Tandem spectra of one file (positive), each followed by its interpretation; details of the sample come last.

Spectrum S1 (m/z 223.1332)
56.9652 (3), 67.0546 (5) "C5H7+", 69.0700 (3) "C5H9+", 79.0546 (5) "C6H7+", 81.0339 (4) "C5H5O+", 81.0701 (33) "C6H9+", 90.9246 (3), 93.0699 (12) "C7H9+", 95.0492 (16) "C6H7O+", 95.0855 (32) "C7H11+", 107.0856 (7) "C8H11+", 109.1015 (12) "C8H13+", 121.1015 (6) "C9H13+", 131.0854 (4) "C10H11+ (loss of C3H8O3)", 140.9593 (3), 145.1019 (6) "C11H13+ (loss of C2H6O3)", 149.0959 (5) "C10H13O+ (loss of C3H6O2)", 155.9753 (5), 158.9702 (4), 163.1116 (3) "C11H15O+ (loss of C2H4O2)", 174.1495 (3), 185.0497 (4), 199.0643 (14), 217.0758 (7), 223.1331 (100) "C13H19O3+ precursor"
Composition C13H19O3+; not identified further. Retention 5.9 min.
Structure candidates for C13H18O3 [M+H]+, most likely first: 9-(furan-2-yl)non-8-enoic acid, O=C(O)CCCCCCC=Cc1ccco1: 7%; none of these: 93%

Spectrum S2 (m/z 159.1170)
67.0546 (3) "C5H7+ (loss of C7H8)", 76.9332 (2), 79.0545 (4) "C6H7+ (loss of C6H8)", 81.0701 (4) "C6H9+ (loss of C6H6)", 91.0543 (8) "C7H7+ (loss of C5H8)", 93.0699 (2) "C7H9+ (loss of C5H6)", 105.0700 (8) "C8H9+ (loss of C4H6)", 117.0699 (31) "C9H9+ (loss of C3H6)", 117.9595 (6), 131.0856 (40) "C10H11+ (loss of C2H4)", 132.0889 (2), 135.9700 (1), 157.1014 (2), 159.1170 (100) "C12H15+ precursor"
Composition C12H15+; not identified further. Retention 6.0 min.

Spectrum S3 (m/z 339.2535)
67.0547 (13) "C5H7+", 69.0702 (7) "C5H9+", 71.0495 (7) "C4H7O+", 71.0858 (10) "C5H11+", 81.0699 (22) "C6H9+", 93.0702 (11) "C7H9+", 95.0854 (19) "C7H11+", 99.0806 (11) "C6H11O+", 107.0854 (14) "C8H11+", 109.1013 (6) "C8H13+", 119.0858 (5) "C9H11+", 121.1009 (5) "C9H13+", 123.0805 (12) "C8H11O+", 123.1171 (7) "C9H15+", 125.0965 (11) "C8H13O+", 133.1013 (12) "C10H13+", 135.1170 (15) "C10H15+", 151.1116 (19) "C10H15O+", 179.1437 (11) "C12H19O+", 265.1795 (7) "C16H25O3+ (loss of C4H10O)", 265.2537 (6) "C18H33O+ (loss of C2H2O3)", 275.2371 (16) "C19H31O+ (loss of CH2O2 + H2O)", 285.2217 (5) "C20H29O+ (loss of 3 H2O)", 289.1799 (7), 293.2458 (6), 303.2318 (37) "C20H31O2+ (loss of 2 H2O)", 321.2424 (100) "C20H33O3+ (loss of H2O)", 322.2440 (6)
C20H35O4+; most likely C20H34O4 as [M+H]+. No structure assigned. Retention 5.7 min.

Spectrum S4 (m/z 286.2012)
56.0500 (43) "C3H6N+", 67.0547 (18) "C5H7+", 70.0290 (12) "C3H4NO+", 79.0545 (11) "C6H7+", 81.0701 (24) "C6H9+", 82.0653 (8) "C5H8N+", 83.0856 (5) "C6H11+", 91.0543 (8) "C7H7+", 93.0699 (17) "C7H9+", 95.0853 (8) "C7H11+", 96.0809 (9) "C6H10N+", 105.0697 (5) "C8H9+", 107.0856 (9) "C8H11+", 117.0701 (7) "C9H9+", 131.0854 (8) "C10H11+", 133.1012 (7) "C10H13+", 135.1164 (7) "C10H15+", 149.1329 (16) "C11H17+", 159.1170 (13) "C12H15+", 175.1481 (6) "C13H19+", 177.1275 (6) "C12H17O+", 194.1541 (94) "C12H20NO+ (loss of C3H8O3)", 195.1573 (5), 212.1647 (17) "C12H22NO2+ (loss of C3H6O2)", 250.1802 (11) "C15H24NO2+ (loss of 2 H2O)", 268.1907 (100) "C15H26NO3+ (loss of H2O)", 269.1707 (11), 286.2009 (74) "C15H28NO4+ precursor"
Composition C15H28NO4+; not identified further. Retention 6.0 min.

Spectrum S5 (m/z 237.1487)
53.0392 (9) "C4H5+", 67.0547 (50) "C5H7+", 69.0706 (10) "C5H9+", 79.0548 (25) "C6H7+", 81.0337 (59) "C5H5O+", 81.0701 (100) "C6H9+", 83.0856 (10) "C6H11+", 91.0546 (23) "C7H7+", 93.0701 (53) "C7H9+", 95.0497 (29) "C6H7O+", 95.0857 (63) "C7H11+", 105.0703 (9) "C8H9+", 107.0492 (49) "C7H7O+", 107.0858 (29) "C8H11+", 117.0704 (20) "C9H9+", 121.0655 (9) "C8H9O+", 121.1016 (10) "C9H13+", 123.0807 (10) "C8H11O+", 131.0859 (10) "C10H11+", 133.1020 (8) "C10H13+", 135.1171 (50) "C10H15+", 149.1332 (28) "C11H17+ (loss of C3H4O3)", 159.1172 (41) "C12H15+ (loss of C2H6O3)", 177.1284 (10) "C12H17O+ (loss of C2H4O2)", 183.9132 (10), 187.1125 (20) "C13H15O+ (loss of CH6O2)", 213.9228 (46), 237.1471 (41) "C14H21O3+ precursor"
Composition C14H21O3+; not identified further. Retention 5.6 min.

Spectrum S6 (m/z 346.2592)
55.0548 (13) "C4H7+", 58.0443 (4), 67.0548 (21) "C5H7+", 71.0859 (35) "C5H11+", 79.0545 (11) "C6H7+", 81.0702 (28) "C6H9+", 83.0858 (35) "C6H11+", 91.0544 (9) "C7H7+", 93.0698 (10) "C7H9+", 93.8803 (5), 95.0854 (7) "C7H11+", 97.1013 (68) "C7H13+", 99.0805 (27) "C6H11O+", 105.0701 (11) "C8H9+", 107.0858 (23) "C8H11+", 125.0961 (100) "C8H13O+", 133.1018 (6) "C10H13+", 135.0804 (10) "C9H11O+", 151.1124 (7) "C10H15O+", 171.1015 (13) "C9H15O3+", 185.1320 (5) "C14H17+", 189.1121 (90) "C9H17O4+", 277.2160 (23)
Composition C18H36NO5+; not identified further. Retention 5.7 min.

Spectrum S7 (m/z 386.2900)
67.0546 (27) "C5H7+", 69.0703 (11) "C5H9+", 71.0859 (14) "C5H11+", 79.0545 (14) "C6H7+", 81.0701 (29) "C6H9+", 83.0857 (10) "C6H11+", 91.0544 (10) "C7H7+", 93.0700 (28) "C7H9+", 95.0856 (14) "C7H11+", 99.0804 (13) "C6H11O+", 100.1121 (11) "C6H14N+", 105.0699 (7) "C8H9+", 107.0857 (15) "C8H11+", 109.1014 (8) "C8H13+", 119.0855 (7) "C9H11+", 121.1015 (10) "C9H13+", 133.1012 (10) "C10H13+", 135.1168 (7) "C10H15+", 149.1328 (13) "C11H17+", 151.1120 (10) "C10H15O+", 268.1909 (12) "C15H26NO3+", 269.1747 (41) "C15H25O4+", 276.2325 (14) "C18H30NO+", 277.2149 (7), 294.2426 (20) "C18H32NO2+ (loss of C3H8O3)", 368.2801 (100) "C21H38NO4+ (loss of H2O)", 369.2835 (10), 386.2921 (14) "C21H40NO5+ precursor"
C21H40NO5+; most likely C21H39NO5 as [M+H]+. No structure assigned. Retention 6.0 min.

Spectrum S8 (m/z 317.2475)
55.0548 (6) "C4H7+", 56.9654 (5), 67.0546 (14) "C5H7+", 69.0702 (8) "C5H9+", 81.0702 (13) "C6H9+", 83.0855 (6) "C6H11+", 91.0542 (9) "C7H7+", 93.0699 (8) "C7H9+", 93.1172 (6), 93.9972 (6), 95.0494 (7) "C6H7O+", 105.0699 (41) "C8H9+", 107.0856 (10) "C8H11+", 119.0857 (36) "C9H11+", 131.0858 (7) "C10H11+", 132.8813 (6), 133.1013 (33) "C10H13+", 145.1013 (13) "C11H13+", 147.1167 (27) "C11H15+", 151.0756 (6) "C9H11O2+", 161.1331 (28) "C12H17+", 173.1329 (11) "C13H17+", 205.1208 (7), 253.1106 (13), 299.2368 (10) "C21H31O+ (loss of H2O)", 317.2480 (100) "C21H33O2+ precursor"
Composition C21H33O2+; not identified further. Retention 5.9 min.

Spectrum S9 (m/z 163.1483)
55.0548 (9) "C4H7+", 67.0546 (38) "C5H7+ (loss of C7H12)", 69.0702 (12) "C5H9+ (loss of C7H10)", 72.9374 (36), 79.0545 (89) "C6H7+ (loss of C6H12)", 80.9303 (8), 81.0701 (56) "C6H9+ (loss of C6H10)", 83.0857 (10) "C6H11+ (loss of C6H8)", 90.9479 (14), 91.0542 (25) "C7H7+ (loss of C5H12)", 93.0700 (87) "C7H9+ (loss of C5H10)", 95.0856 (46) "C7H11+ (loss of C5H8)", 105.0697 (9) "C8H9+ (loss of C4H10)", 107.0492 (21), 107.0856 (93) "C8H11+ (loss of C4H8)", 112.9667 (7), 113.9638 (92), 119.0856 (14) "C9H11+ (loss of C3H8)", 121.0648 (8), 121.1013 (100) "C9H13+ (loss of C3H6)", 121.9571 (17), 131.9743 (40), 135.1167 (20) "C10H15+ (loss of C2H4)", 139.9673 (8), 140.9726 (14), 140.9844 (15), 145.1009 (16), 163.1484 (85) "C12H19+ precursor"
Composition C12H19+; not identified further. Retention 5.8 min.

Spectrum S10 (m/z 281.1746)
67.0546 (42) "C5H7+", 69.0700 (29) "C5H9+", 71.0130 (35) "C3H3O2+", 79.0543 (34) "C6H7+", 81.0337 (19) "C5H5O+", 81.0700 (100) "C6H9+", 91.0542 (16) "C7H7+", 93.0701 (87) "C7H9+", 95.0857 (62) "C7H11+", 107.0493 (57) "C7H7O+", 107.0856 (36) "C8H11+", 111.0805 (34) "C7H11O+", 117.0699 (17) "C9H9+", 119.0856 (20) "C9H11+", 123.0804 (20) "C8H11O+", 131.0860 (30) "C10H11+", 133.1009 (37) "C10H13+", 135.0805 (34) "C9H11O+", 135.1168 (43) "C10H15+", 145.1008 (16) "C11H13+", 149.1327 (40) "C11H17+", 159.1173 (63) "C12H15+", 177.1279 (67) "C12H17O+", 187.1119 (54) "C13H15O+ (loss of C3H10O3)", 203.1429 (18) "C14H19O+ (loss of C2H6O3)", 205.1222 (32) "C13H17O2+ (loss of C3H8O2)", 209.1553 (18), 259.0632 (18)
Composition C16H25O4+; not identified further. Retention 5.6 min.
Structure candidates for C16H24O4 [M+H]+, most likely first: CC1CCCC=CC2CC(O)CC2C(O)C=CC(=O)O1: 14%; C#CCCCCCCCCC1C(=O)OC(C)(C)OC1=O (in silico): 3%; none of these: 83%

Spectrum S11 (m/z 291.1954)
55.0549 (5) "C4H7+", 67.0549 (6) "C5H7+", 69.0704 (4) "C5H9+", 79.0548 (12) "C6H7+", 81.0705 (18) "C6H9+", 91.0543 (6) "C7H7+", 93.0701 (11) "C7H9+", 95.0860 (12) "C7H11+", 105.0703 (5) "C8H9+", 107.0495 (7) "C7H7O+", 107.0859 (14) "C8H11+", 109.0651 (7) "C7H9O+", 109.1016 (4) "C8H13+", 119.0859 (5) "C9H11+", 121.1015 (4) "C9H13+", 131.0860 (4) "C10H11+", 135.0804 (23) "C9H11O+", 143.0856 (5) "C11H11+", 145.1017 (6) "C11H13+", 147.0811 (6) "C10H11O+", 149.0968 (7) "C10H13O+", 157.1022 (6) "C12H13+", 159.1175 (5) "C12H15+", 161.0963 (4) "C11H13O+", 175.1126 (7), 245.1913 (5), 273.1855 (29) "C18H25O2+ (loss of H2O)", 291.1950 (100) "C18H27O3+ precursor"
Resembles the [M+H-2H2O]+ spectrum of FA 18:2;O3 (m/z 293.2111); the precursor differs by -H2. That gives C18H27O3+. The link is tentative. Retention 5.5 min.

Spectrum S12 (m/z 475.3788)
67.0547 (72) "C5H7+", 69.0703 (33) "C5H9+", 79.0544 (27) "C6H7+", 81.0702 (90) "C6H9+", 91.0542 (20) "C7H7+", 93.0701 (44) "C7H9+", 95.0857 (80) "C7H11+", 105.0700 (29) "C8H9+", 107.0855 (35) "C8H11+", 109.1015 (32) "C8H13+", 119.0856 (37) "C9H11+", 121.1010 (29) "C9H13+", 131.0859 (24) "C10H11+", 133.1012 (21) "C10H13+", 135.1168 (24) "C10H15+", 145.1013 (27) "C11H13+", 147.1167 (19) "C11H15+", 149.1327 (17) "C11H17+", 161.1329 (24) "C12H17+", 173.1326 (20) "C13H17+", 175.1488 (25) "C13H19+", 187.1481 (21) "C14H19+", 201.1646 (18) "C15H21+", 261.2196 (18), 335.2582 (59) "C21H35O3+", 383.3312 (25) "C27H43O+ (loss of C3H8O3)", 401.3413 (16) "C27H45O2+ (loss of C3H6O2)", 475.3785 (100) "C30H51O4+ precursor"
Composition C30H51O4+; not identified further. Likely class: Glycerolipids. Retention 6.0 min.

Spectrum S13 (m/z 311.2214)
55.0184 (35) "C3H3O+", 55.0547 (15) "C4H7+", 57.0704 (5) "C4H9+", 67.0546 (12) "C5H7+", 69.0703 (10) "C5H9+", 71.0494 (4), 79.0545 (4), 81.0701 (13) "C6H9+", 83.0858 (26) "C6H11+", 93.0701 (17) "C7H9+", 95.0856 (11) "C7H11+", 97.0650 (4), 97.1012 (5) "C7H13+", 109.1009 (5) "C8H13+", 111.0806 (100) "C7H11O+", 112.0839 (4), 119.0857 (3), 121.1016 (19) "C9H13+", 131.0856 (3), 135.1169 (5) "C10H15+", 139.1117 (4) "C9H15O+", 149.0959 (5) "C10H13O+", 163.1121 (3), 275.1989 (3), 293.2111 (5) "C18H29O3+ (loss of H2O)", 311.2213 (20) "C18H31O4+ precursor"
Composition C18H31O4+; not identified further. Retention 5.8 min.

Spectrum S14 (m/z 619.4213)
55.0548 (33) "C4H7+", 67.0546 (91) "C5H7+", 69.0703 (49) "C5H9+", 71.0859 (28) "C5H11+", 79.0544 (41) "C6H7+", 81.0702 (100) "C6H9+", 83.0858 (36) "C6H11+", 91.0544 (31) "C7H7+", 93.0699 (74) "C7H9+", 95.0856 (65) "C7H11+", 97.1013 (35) "C7H13+", 105.0700 (42) "C8H9+", 107.0856 (54) "C8H11+", 109.1012 (49) "C8H13+", 119.0855 (47) "C9H11+", 121.1013 (36) "C9H13+", 125.0961 (31) "C8H13O+", 131.0855 (45) "C10H11+", 133.1009 (39) "C10H13+", 135.1168 (28) "C10H15+", 145.1013 (27) "C11H13+", 147.1167 (38) "C11H15+", 149.1324 (35) "C11H17+", 269.1748 (29) "C15H25O4+", 277.2158 (36) "C18H29O2+", 283.0188 (30), 351.1856 (35), 351.2529 (50) "C21H35O4+"
Composition C36H59O8+; not identified further. Retention 6.0 min.

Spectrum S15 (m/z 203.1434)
55.0548 (7) "C4H7+", 81.0701 (7) "C6H9+", 83.0857 (12) "C6H11+", 91.0546 (10) "C7H7+", 93.0701 (9) "C7H9+", 95.0857 (11) "C7H11+", 105.0700 (20) "C8H9+ (loss of C6H10O)", 107.0858 (7) "C8H11+ (loss of C6H8O)", 117.0701 (8) "C9H9+ (loss of C5H10O)", 119.0855 (18) "C9H11+ (loss of C5H8O)", 121.0650 (10) "C8H9O+ (loss of C6H10)", 129.0694 (12) "C10H9+ (loss of C4H10O)", 131.0854 (6) "C10H11+ (loss of C4H8O)", 133.0648 (70) "C9H9O+ (loss of C5H10)", 133.1005 (10) "C10H13+ (loss of C4H6O)", 135.0804 (6) "C9H11O+ (loss of C5H8)", 143.0856 (17) "C11H11+ (loss of C3H8O)", 145.1013 (14) "C11H13+ (loss of C3H6O)", 147.0807 (8) "C10H11O+ (loss of C4H8)", 147.1166 (6) "C11H15+ (loss of C3H4O)", 149.0123 (5), 157.1011 (9) "C12H13+ (loss of C2H6O)", 159.1168 (11) "C12H15+ (loss of C2H4O)", 161.0963 (7) "C11H13O+ (loss of C3H6)", 161.1325 (9) "C12H17+ (loss of C2H2O)", 175.1481 (9) "C13H19+ (loss of CO)", 185.1326 (39) "C14H17+ (loss of H2O)", 203.1433 (100) "C14H19O+ precursor"
Composition C14H19O+; not identified further. Retention 6.0 min.

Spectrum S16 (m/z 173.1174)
56.9653 (4), 57.0341 (46) "C3H5O+", 67.0546 (4), 71.0859 (100) "C5H11+", 72.0892 (3), 75.0444 (5) "C3H7O2+ (loss of C6H10O)", 81.0700 (4) "C6H9+ (loss of C3H8O3)", 87.0442 (5) "C4H7O2+ (loss of C5H10O)", 89.0598 (12) "C4H9O2+ (loss of C5H8O)", 91.0543 (4), 99.0805 (71) "C6H11O+ (loss of C3H6O2)", 105.0700 (4), 109.1013 (3), 117.0700 (8), 117.0911 (31) "C6H13O2+ (loss of C3H4O)", 118.9675 (6), 131.0856 (36), 145.1011 (5), 149.0123 (5), 173.1175 (42) "C9H17O3+ precursor"
Composition C9H17O3+; not identified further. Retention 6.0 min.

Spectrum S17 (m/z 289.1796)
57.0341 (17) "C3H5O+", 67.0547 (17) "C5H7+", 79.0545 (15) "C6H7+", 81.0701 (31) "C6H9+", 83.0493 (16) "C5H7O+", 91.0542 (18) "C7H7+", 93.0700 (19) "C7H9+", 95.0855 (14) "C7H11+", 105.0700 (18) "C8H9+", 107.0494 (19) "C7H7O+", 107.0856 (13) "C8H11+", 109.0649 (16) "C7H9O+", 111.0440 (14) "C6H7O2+", 117.0701 (11) "C9H9+", 119.0858 (21) "C9H11+", 131.0854 (16) "C10H11+", 133.1014 (20) "C10H13+", 135.0806 (16) "C9H11O+", 145.1015 (14) "C11H13+", 147.0806 (17) "C10H11O+", 159.0810 (16) "C11H11O+", 159.1169 (12) "C12H15+", 161.0964 (12) "C11H13O+", 233.1544 (15) "C15H21O2+ (loss of C3H4O)", 243.1742 (14) "C17H23O+ (loss of CH2O2)", 261.1858 (19) "C17H25O2+ (loss of CO)", 271.1696 (20) "C18H23O2+ (loss of H2O)", 289.1800 (100) "C18H25O3+ precursor"
Composition C18H25O3+; not identified further. Retention 5.8 min.

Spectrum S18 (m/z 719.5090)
55.0548 (29) "C4H7+", 67.0547 (87) "C5H7+", 69.0703 (41) "C5H9+", 71.0859 (52) "C5H11+", 79.0545 (43) "C6H7+", 81.0701 (84) "C6H9+", 83.0857 (37) "C6H11+", 91.0543 (36) "C7H7+", 93.0700 (62) "C7H9+", 95.0856 (67) "C7H11+", 97.1013 (50) "C7H13+", 99.0806 (44) "C6H11O+", 105.0701 (29) "C8H9+", 107.0857 (57) "C8H11+", 109.1013 (87) "C8H13+", 119.0856 (39) "C9H11+", 121.1013 (38) "C9H13+", 125.0962 (59) "C8H13O+", 133.1014 (32) "C10H13+", 135.1169 (32) "C10H15+", 147.1170 (28) "C11H15+", 173.1174 (31) "C9H17O3+", 179.1431 (27) "C12H19O+", 189.1122 (42) "C9H17O4+", 227.1281 (32) "C12H19O4+", 229.1436 (47) "C12H21O4+", 277.2161 (64) "C18H29O2+", 351.2532 (100) "C21H35O4+"
Composition C42H71O9+; not identified further. This ion alone may not settle the call. Retention 6.0 min.

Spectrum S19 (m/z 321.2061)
55.0548 (8) "C4H7+", 57.0340 (22) "C3H5O+", 67.0547 (11) "C5H7+", 79.0544 (13) "C6H7+", 81.0702 (18) "C6H9+", 83.0493 (19) "C5H7O+", 91.0544 (9) "C7H7+", 93.0701 (13) "C7H9+", 95.0856 (11) "C7H11+", 105.0700 (8) "C8H9+", 107.0491 (10) "C7H7O+", 107.0855 (11) "C8H11+", 109.0650 (15) "C7H9O+", 111.0441 (22) "C6H7O2+", 117.0701 (9) "C9H9+", 119.0857 (12) "C9H11+", 131.0858 (9) "C10H11+", 135.0807 (13) "C9H11O+", 145.1015 (8) "C11H13+", 159.0806 (8) "C11H11O+", 161.0960 (9) "C11H13O+", 165.0911 (9) "C10H13O2+", 233.1542 (13) "C15H21O2+ (loss of C4H8O2)", 261.1843 (12) "C17H25O2+ (loss of C2H4O2)", 271.1689 (10) "C18H23O2+ (loss of CH6O2)", 289.1797 (100) "C18H25O3+ (loss of CH4O)", 290.1831 (10), 321.2061 (42) "C19H29O4+ precursor"
Composition C19H29O4+; not identified further. Retention 5.8 min.
Structure candidates for C19H28O4 [M+H]+, most likely first: CCC(=O)C=CC1=C(CCCCCCCC(=O)OC)C(=O)CC1: 11%; CCC1=C(C=CC(=O)CCCCCCCC(=O)OC)CCC1=O: 8%; none of these: 81%

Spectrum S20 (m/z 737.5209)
55.0548 (36) "C4H7+", 57.0340 (25) "C3H5O+", 67.0546 (100) "C5H7+", 69.0703 (36) "C5H9+", 71.0859 (33) "C5H11+", 79.0545 (42) "C6H7+", 81.0701 (82) "C6H9+", 83.0857 (41) "C6H11+", 91.0544 (28) "C7H7+", 93.0700 (59) "C7H9+", 95.0857 (61) "C7H11+", 97.1013 (43) "C7H13+", 99.0805 (28) "C6H11O+", 105.0699 (30) "C8H9+", 107.0856 (47) "C8H11+", 109.1013 (100) "C8H13+", 119.0856 (37) "C9H11+", 121.1014 (36) "C9H13+", 125.0962 (48) "C8H13O+", 133.1013 (30) "C10H13+", 135.1168 (32) "C10H15+", 149.1325 (23) "C11H17+", 173.1178 (46) "C9H17O3+", 189.1122 (30) "C9H17O4+", 227.1281 (28) "C12H19O4+", 229.1436 (90) "C12H21O4+", 277.2160 (42) "C18H29O2+", 351.2528 (56) "C21H35O4+"
Composition C42H73O10+; not identified further. Retention 6.0 min.

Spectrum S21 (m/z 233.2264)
55.0548 (9) "C4H7+", 67.0546 (58) "C5H7+", 69.0702 (11) "C5H9+", 79.0544 (15) "C6H7+", 81.0701 (75) "C6H9+", 83.0857 (9) "C6H11+", 93.0699 (19) "C7H9+", 95.0856 (83) "C7H11+", 96.0889 (3), 97.1013 (7) "C7H13+", 107.0856 (16) "C8H11+", 109.1013 (31) "C8H13+", 119.0858 (3), 121.1012 (50) "C9H13+", 123.1170 (16) "C9H15+", 135.1168 (46) "C10H15+ (loss of C7H14)", 136.1204 (3), 137.1322 (14) "C10H17+ (loss of C7H12)", 149.1327 (20) "C11H17+ (loss of C6H12)", 151.1480 (10) "C11H19+ (loss of C6H10)", 163.1485 (9) "C12H19+ (loss of C5H10)", 177.1639 (3) "C13H21+ (loss of C4H8)", 217.1594 (6), 233.2268 (100) "C17H29+ precursor"
Composition C17H29+; not identified further. Retention 5.8 min.

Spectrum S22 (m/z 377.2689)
67.0547 (19) "C5H7+", 81.0700 (32) "C6H9+", 93.0700 (19) "C7H9+", 95.0857 (30) "C7H11+", 105.0700 (28) "C8H9+", 117.0699 (31) "C9H9+", 119.0857 (21) "C9H11+", 129.0546 (41) "C6H9O3+", 129.0697 (23) "C10H9+", 131.0857 (62) "C10H11+", 145.1009 (33) "C11H13+", 147.1167 (18) "C11H15+", 159.1169 (23) "C12H15+", 169.1013 (29) "C13H13+", 171.1173 (20) "C13H15+", 173.1330 (31) "C13H17+", 183.1165 (36) "C14H15+", 187.1123 (22) "C13H15O+", 187.1484 (21) "C14H19+", 197.1329 (18) "C15H17+", 201.1278 (34) "C14H17O+", 201.1639 (28) "C15H21+", 243.2107 (58) "C18H27+", 257.2266 (19) "C19H29+", 267.2109 (60) "C20H27+", 285.2213 (100) "C20H29O+ (loss of C3H8O3)", 303.2317 (18) "C20H31O2+ (loss of C3H6O2)", 377.2694 (98) "C23H37O4+ precursor"
Composition C23H37O4+; not identified further. Retention 6.0 min.

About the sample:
Source: Mus musculus
MS platform: Q Exactive
Sample metadata: method: C18 reverse phase, positive ESI, Q Exactive; sex: female; material: uterus; extract: methanol-water (1:1)
Dataset: ABX 3D Mouse Plates 17-21
MassIVE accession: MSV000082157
